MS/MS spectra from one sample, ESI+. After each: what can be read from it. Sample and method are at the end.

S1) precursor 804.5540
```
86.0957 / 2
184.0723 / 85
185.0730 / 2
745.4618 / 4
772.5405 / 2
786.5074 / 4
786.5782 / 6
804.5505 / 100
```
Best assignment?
Level 3: PC 38:7 | C46H78NO8P | [M+H]+.
Peak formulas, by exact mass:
  184.0723 C5H15NO4P+
  804.5505 C46H79NO8P+ precursor

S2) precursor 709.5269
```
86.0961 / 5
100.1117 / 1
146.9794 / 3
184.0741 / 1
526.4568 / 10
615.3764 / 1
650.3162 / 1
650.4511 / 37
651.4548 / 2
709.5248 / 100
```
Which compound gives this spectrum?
Ion C38H75N2NaO6P+, likely [M+Na]+ of C38H75N2O6P; structure open. Class: Sphingolipids.
Peak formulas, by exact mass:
  86.0961 C5H12N+
  526.4568 C33H61NNaO2+
  650.4511 C35H66NNaO6P+ (C3H9N lost)
  709.5248 C38H75N2NaO6P+ precursor

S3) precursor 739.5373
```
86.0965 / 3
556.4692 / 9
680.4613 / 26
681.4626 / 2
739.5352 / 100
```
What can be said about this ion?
Lipid SM 34:2;O3 (C39H77N2O7P, [M+Na]+); chains and positions are not fixed.
Peak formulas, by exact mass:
  86.0965 C5H12N+
  680.4613 C36H68NNaO7P+ (C3H9N lost)
  739.5352 C39H77N2NaO7P+ precursor

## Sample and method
Organism: Homo sapiens
Acquired on: 6545 Q-TOF LC/MS
Study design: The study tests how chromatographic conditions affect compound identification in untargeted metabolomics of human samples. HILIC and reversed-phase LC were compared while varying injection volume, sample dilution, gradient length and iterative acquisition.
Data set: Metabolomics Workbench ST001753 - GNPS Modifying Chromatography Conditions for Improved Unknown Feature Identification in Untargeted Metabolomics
